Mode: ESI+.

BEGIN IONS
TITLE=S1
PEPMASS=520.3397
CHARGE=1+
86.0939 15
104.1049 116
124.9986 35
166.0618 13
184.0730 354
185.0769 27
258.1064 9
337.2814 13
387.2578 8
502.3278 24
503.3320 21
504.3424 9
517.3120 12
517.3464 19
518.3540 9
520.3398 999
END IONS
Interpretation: Assigned ions: 502.3278 C26H49NO6P+, 184.0730 C5H15NO4P+, 124.9986 C2H6O4P+. [M+H]+ of LPC 18:2, C26H50NO7P; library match, given at the level the spectrum supports. Compound class: lysophosphatidylcholine. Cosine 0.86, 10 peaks. RT 7.3 min.

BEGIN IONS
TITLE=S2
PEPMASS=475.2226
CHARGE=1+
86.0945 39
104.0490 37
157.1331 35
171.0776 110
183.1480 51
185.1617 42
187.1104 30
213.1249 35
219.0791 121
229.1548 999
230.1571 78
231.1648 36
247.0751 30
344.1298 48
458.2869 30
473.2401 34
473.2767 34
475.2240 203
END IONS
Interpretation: Fragment formulas: 344.1298 C19H22NO3S+, 229.1548 C11H21N2O3+, 183.1480 C10H19N2O+. Ion C20H35N4O7S+, likely [M+H]+ of C20H34N4O7S; structure open. Estimated probability 0.94. RT 2.9 min.
Ranked candidates for C20H34N4O7S [M+H]+: CCC(C)C(NC(=O)C1CCCN1C(=O)C(CCSC)NC(=O)C(N)CC(=O)O)C(=O)O (in silico), p=10%; CSCCC(NC(=O)C(N)CC(=O)O)C(=O)N1CCCC1C(=O)NC(CC(C)C)C(=O)O (in silico), p=4%; other, p=86%

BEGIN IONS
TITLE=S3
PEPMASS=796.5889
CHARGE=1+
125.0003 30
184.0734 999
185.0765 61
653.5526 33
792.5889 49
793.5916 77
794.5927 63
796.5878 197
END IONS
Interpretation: Ion formula C45H83NO8P+; adduct and structure open. Likely class: Glycerophospholipids. Estimated probability 0.99. RT 12.0 min.

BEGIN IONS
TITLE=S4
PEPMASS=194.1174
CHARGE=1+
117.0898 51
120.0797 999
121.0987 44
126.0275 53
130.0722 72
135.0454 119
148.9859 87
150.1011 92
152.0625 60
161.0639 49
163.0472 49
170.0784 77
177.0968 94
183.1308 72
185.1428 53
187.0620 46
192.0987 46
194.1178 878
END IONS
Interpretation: Peaks explained: 120.0797 C8H10N+, 117.0898 C6H13O2+. Ion C11H16NO2+, likely [M+H]+ of C11H15NO2; structure open. Estimated probability 0.92. RT 2.5 min.

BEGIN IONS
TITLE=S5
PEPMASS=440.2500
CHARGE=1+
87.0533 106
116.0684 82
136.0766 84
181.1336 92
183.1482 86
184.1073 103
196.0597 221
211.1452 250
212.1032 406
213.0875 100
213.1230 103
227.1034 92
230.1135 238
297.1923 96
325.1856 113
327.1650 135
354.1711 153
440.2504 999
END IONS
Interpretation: Peaks explained: 327.1650 C14H23N4O5+, 325.1856 C15H25N4O4+, 230.1135 C9H16N3O4+, 213.1230 C10H17N2O3+, 196.0597 C9H10NO4+, 184.1073 C8H14N3O2+. Ion C20H34N5O6+, likely [M+H]+ of C20H33N5O6; structure open. Estimated probability 0.96. RT 2.1 min.

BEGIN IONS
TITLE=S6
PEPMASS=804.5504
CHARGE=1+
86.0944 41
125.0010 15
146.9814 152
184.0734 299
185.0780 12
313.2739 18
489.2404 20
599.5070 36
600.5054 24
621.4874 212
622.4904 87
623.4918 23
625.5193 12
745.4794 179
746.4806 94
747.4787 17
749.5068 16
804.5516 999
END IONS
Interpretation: Ion formula C44H80NNaO8P+; adduct and structure open. Likely class: Glycerophospholipids. Estimated probability 0.98. RT 9.6 min.

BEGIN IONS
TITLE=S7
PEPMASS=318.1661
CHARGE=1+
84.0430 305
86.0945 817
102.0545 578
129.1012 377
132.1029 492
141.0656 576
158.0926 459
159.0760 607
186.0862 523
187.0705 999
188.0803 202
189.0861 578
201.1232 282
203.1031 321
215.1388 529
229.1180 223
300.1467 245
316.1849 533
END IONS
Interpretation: Fragment formulas: 187.0705 C7H11N2O4+, 159.0760 C6H11N2O3+. Ion C13H24N3O6+, likely [M+H]+ of C13H23N3O6; structure open. Estimated probability 0.95. RT 1.8 min.

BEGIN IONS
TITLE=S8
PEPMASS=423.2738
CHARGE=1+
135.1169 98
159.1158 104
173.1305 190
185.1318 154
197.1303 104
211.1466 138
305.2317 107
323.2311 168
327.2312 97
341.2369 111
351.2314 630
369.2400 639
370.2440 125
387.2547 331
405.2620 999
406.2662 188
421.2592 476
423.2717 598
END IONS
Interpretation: Ion formula C24H39O6+; adduct and structure open. Estimated probability 0.98. RT 4.1 min.
Ranked candidates for C24H38O6 [M+H]+: CC(CCC(=O)O)C1CCC2C3C(O)CC4CC(O)CCC4(C)C3C(=O)C(O)C12C, p=20%; CC(CCC(=O)O)C1CCC2C3C(O)CC4CC(O)CCC4(C)C3(O)CC(=O)C12C, p=8%; CC(CCC(=O)O)C1CCC2C3C(O)C(=O)C4CC(O)CCC4(C)C3CC(O)C12C, p=5%; other, p=67%

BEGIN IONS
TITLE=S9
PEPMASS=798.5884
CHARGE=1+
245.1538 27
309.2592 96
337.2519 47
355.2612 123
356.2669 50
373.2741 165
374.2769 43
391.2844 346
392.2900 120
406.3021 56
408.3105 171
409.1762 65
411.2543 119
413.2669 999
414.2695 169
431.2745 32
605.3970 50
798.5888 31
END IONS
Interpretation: Ion formula C48H80NO8+; adduct and structure open. Another ion of the same compound would help confirm this. Estimated probability 0.90. RT 6.4 min.

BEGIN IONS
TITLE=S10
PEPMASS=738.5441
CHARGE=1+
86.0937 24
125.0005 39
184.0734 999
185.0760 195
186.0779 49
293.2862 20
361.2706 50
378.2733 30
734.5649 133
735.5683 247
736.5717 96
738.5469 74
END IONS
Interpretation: Level 3: PC O-34:5 | C42H76NO7P | [M+H]+. RT 11.1 min.

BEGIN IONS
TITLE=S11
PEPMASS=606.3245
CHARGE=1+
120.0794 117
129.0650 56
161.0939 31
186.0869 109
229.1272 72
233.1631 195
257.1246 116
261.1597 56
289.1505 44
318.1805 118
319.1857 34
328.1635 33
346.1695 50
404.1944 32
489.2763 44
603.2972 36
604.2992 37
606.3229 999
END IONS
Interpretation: Fragments: 318.1805 C17H24N3O3+, 233.1631 C14H21N2O+, 186.0869 C7H12N3O3+, 120.0794 C8H10N+. Ion C28H44N7O8+, likely [M+H]+ of C28H43N7O8; structure open. Likely class: Polypeptides. Estimated probability 0.95. RT 2.5 min.

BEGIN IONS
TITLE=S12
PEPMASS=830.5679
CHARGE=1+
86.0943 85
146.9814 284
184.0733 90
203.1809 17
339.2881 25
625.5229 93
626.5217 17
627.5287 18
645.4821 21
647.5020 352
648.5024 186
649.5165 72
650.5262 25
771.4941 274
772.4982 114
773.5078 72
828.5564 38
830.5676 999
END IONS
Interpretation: Peaks explained: 773.5078 C43H75NaO8P+, 771.4941 C43H73NaO8P+, 339.2881 C21H39O3+, 146.9814 C2H5NaO4P+. Lipid PC 38:5 (C46H82NO8P, [M+Na]+); chains and positions are not fixed. Estimated probability 0.94. RT 10.4 min.

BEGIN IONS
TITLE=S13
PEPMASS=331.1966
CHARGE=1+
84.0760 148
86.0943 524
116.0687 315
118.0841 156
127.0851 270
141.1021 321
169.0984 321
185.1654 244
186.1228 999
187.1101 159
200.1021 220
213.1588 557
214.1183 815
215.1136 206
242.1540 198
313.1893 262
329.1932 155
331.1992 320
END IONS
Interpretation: Assigned ions: 214.1183 C9H16N3O3+, 213.1588 C11H21N2O2+, 186.1228 C8H16N3O2+. Ion C14H27N4O5+, likely [M+H]+ of C14H26N4O5; structure open. Estimated probability 0.94. RT 1.9 min.

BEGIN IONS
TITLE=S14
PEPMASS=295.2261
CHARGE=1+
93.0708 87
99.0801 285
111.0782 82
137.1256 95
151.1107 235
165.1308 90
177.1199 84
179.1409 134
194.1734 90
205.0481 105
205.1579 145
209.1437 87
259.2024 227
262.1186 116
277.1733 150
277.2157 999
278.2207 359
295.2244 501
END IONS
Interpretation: Ion formula C18H31O3+; adduct and structure open. Estimated probability 0.99. RT 7.9 min.

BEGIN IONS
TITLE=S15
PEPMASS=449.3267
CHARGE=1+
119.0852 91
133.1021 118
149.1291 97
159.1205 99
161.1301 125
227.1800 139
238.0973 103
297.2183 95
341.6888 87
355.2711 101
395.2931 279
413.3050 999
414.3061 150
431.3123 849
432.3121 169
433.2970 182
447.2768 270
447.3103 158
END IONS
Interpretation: Ion formula C27H45O5+; adduct and structure open. Estimated probability 0.96. RT 6.3 min.
Ranked candidates for C27H44O5 [M+H]+: 22-Deoxyecdysone, CC(CCCC(C)(C)O)C1CCC2(O)C3=CC(=O)C4CC(O)C(O)CC4(C)C3CCC12C, p=7%; CC1CCC2(OC1)OC1C(O)C3C4CCC5CC(O)CCC5(C)C4CC(O)C3(C)C1C2C, p=4%; certonardosterol Q4, CC(CO)CCCC(C)C1CC(=O)C2=C3CC(O)C4C(O)C(O)CCC4(C)C3CCC21C, p=4%; other, p=85%

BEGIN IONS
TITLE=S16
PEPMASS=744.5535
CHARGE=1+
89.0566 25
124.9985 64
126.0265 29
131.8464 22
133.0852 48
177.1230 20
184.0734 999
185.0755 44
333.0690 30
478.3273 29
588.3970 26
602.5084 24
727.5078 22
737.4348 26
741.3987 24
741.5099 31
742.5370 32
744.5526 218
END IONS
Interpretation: Ion formula C41H79NO8P+; adduct and structure open. Likely class: Glycerophospholipids. Estimated probability 0.99. RT 9.0 min.

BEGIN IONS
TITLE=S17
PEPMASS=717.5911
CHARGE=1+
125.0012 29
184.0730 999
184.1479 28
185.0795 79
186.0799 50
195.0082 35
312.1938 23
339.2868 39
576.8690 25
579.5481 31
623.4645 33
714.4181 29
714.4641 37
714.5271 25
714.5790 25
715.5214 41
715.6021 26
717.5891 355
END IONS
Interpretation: Level 3: SM 35:1;O2 | C40H81N2O6P | [M+H]+. RT 10.7 min.

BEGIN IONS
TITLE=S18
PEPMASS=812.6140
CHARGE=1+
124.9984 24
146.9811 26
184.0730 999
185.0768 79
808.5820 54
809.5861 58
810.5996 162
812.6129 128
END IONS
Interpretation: Ion C46H87NO8P+, likely [M+H]+ of C46H86NO8P; structure open. Likely class: Glycerophospholipids. Estimated probability 0.98. RT 12.1 min.

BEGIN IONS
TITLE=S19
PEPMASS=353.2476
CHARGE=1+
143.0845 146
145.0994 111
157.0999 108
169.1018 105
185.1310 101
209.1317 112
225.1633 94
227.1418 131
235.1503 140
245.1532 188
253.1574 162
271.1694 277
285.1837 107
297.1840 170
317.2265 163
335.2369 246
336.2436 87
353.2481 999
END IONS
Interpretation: Ion formula C24H33O2+; adduct and structure open. Likely class: Steroids and steroid derivatives. Estimated probability 1.00. RT 5.2 min.

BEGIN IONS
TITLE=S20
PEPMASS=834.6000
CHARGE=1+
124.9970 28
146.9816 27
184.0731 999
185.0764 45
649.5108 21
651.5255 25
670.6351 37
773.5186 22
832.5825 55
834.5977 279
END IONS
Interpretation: Lipid PC 40:6 (C48H84NO8P, [M+H]+); chains and positions are not fixed. Estimated probability 0.97. RT 12.3 min.

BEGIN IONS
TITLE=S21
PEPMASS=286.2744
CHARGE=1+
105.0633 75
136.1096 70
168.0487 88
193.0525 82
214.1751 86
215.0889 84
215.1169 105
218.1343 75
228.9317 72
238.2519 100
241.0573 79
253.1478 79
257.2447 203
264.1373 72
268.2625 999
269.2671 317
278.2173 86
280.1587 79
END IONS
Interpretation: Ion formula C17H36NO2+; adduct and structure open. Estimated probability 0.99. RT 6.6 min.

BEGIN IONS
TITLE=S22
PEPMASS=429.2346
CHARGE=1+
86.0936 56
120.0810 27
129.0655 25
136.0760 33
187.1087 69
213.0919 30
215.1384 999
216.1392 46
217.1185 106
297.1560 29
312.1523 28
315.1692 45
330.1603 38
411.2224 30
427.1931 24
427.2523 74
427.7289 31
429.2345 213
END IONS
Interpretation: Ion C19H33N4O7+, likely [M+H]+ of C19H32N4O7; structure open. Estimated probability 0.91. RT 2.1 min.
Ranked candidates for C19H32N4O7 [M+H]+: CC(C)C(N)C(=O)NC(CC(=O)O)C(=O)N1CCCC1C(=O)NC(C(=O)O)C(C)C (in silico), p=6%; CC(C)C(NC(=O)C1CCCN1C(=O)C(NC(=O)C(N)CC(=O)O)C(C)C)C(=O)O (in silico), p=6%; other, p=88%

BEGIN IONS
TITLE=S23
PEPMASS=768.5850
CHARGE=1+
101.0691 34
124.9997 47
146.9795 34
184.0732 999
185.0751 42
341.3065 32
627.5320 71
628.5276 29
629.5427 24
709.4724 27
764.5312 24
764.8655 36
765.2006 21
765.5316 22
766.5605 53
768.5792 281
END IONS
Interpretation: Main product ions: 627.5320 C41H71O4+, 184.0732 C5H15NO4P+. Lipid PC O-36:4 (C44H82NO7P, [M+H]+); chains and positions are not fixed. Estimated probability 0.90. RT 12.1 min.

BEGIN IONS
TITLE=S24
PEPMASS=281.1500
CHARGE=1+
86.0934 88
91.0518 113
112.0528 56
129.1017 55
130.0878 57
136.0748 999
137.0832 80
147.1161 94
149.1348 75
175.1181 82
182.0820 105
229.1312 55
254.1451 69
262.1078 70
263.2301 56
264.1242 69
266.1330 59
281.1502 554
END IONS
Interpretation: Ion C14H21N2O4+, likely [M+H]+ of C14H20N2O4; structure open. Likely class: Carboxylic acids and derivatives. Estimated probability 0.98. RT 1.8 min.
Ranked candidates for C14H20N2O4 [M+H]+: Tyrosyl-Valine, CC(C)C(NC(=O)C(N)Cc1ccc(O)cc1)C(=O)O, p=17%; CCCC(NC(=O)C(N)Cc1ccc(O)cc1)C(=O)O (in silico), p=5%; other, p=78%

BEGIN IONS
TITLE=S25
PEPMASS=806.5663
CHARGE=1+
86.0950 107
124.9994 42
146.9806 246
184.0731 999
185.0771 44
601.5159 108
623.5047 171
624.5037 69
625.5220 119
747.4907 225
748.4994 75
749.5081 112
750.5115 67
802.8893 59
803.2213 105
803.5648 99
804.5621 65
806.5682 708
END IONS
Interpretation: Ion C46H81NO8P+, likely [M+H]+ of C46H80NO8P; structure open. Likely class: Glycerophospholipids. Estimated probability 0.92. RT 11.9 min.

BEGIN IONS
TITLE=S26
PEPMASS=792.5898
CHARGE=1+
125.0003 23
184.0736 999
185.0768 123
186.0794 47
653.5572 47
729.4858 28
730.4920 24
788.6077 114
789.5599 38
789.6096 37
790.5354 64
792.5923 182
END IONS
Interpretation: Lipid: PC O-38:6 (C46H82NO7P, [M+H]+). RT 11.9 min.

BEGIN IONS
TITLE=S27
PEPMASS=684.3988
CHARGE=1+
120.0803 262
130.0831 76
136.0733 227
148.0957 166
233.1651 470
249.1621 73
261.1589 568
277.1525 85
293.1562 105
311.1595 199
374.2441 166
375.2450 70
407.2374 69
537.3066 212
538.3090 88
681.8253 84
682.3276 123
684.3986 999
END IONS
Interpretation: Ion C36H54N5O8+, likely [M+H]+ of C36H53N5O8; structure open. Likely class: Carboxylic acids and derivatives. Estimated probability 0.95. RT 4.3 min.

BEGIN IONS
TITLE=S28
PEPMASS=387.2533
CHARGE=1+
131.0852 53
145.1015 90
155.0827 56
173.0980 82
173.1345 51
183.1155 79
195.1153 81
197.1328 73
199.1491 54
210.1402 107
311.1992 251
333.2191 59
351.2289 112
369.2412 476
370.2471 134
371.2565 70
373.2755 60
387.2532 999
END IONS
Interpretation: Fragments: 369.2412 C24H33O3+, 351.2289 C24H31O2+, 311.1992 C21H27O2+, 195.1153 C15H15+, 183.1155 C14H15+, 145.1015 C11H13+. Ion formula C24H35O4+; adduct and structure open. Estimated probability 1.00. RT 5.9 min.

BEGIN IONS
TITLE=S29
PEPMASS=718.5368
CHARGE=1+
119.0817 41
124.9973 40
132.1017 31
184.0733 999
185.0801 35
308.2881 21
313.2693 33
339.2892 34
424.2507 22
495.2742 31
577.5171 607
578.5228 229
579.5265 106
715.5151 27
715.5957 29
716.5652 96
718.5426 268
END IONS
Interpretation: Ion formula C39H77NO8P+; adduct and structure open. Likely class: Glycerophospholipids. Estimated probability 1.00. RT 11.7 min.

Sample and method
Species: Mus musculus
MS platform: maXis
Preparation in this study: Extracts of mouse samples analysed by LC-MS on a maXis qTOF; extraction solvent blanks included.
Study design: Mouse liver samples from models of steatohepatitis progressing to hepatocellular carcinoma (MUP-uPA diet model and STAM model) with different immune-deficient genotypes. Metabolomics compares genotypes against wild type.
Run details: model: MUP-uPA; genotype: Iga knockout
Title: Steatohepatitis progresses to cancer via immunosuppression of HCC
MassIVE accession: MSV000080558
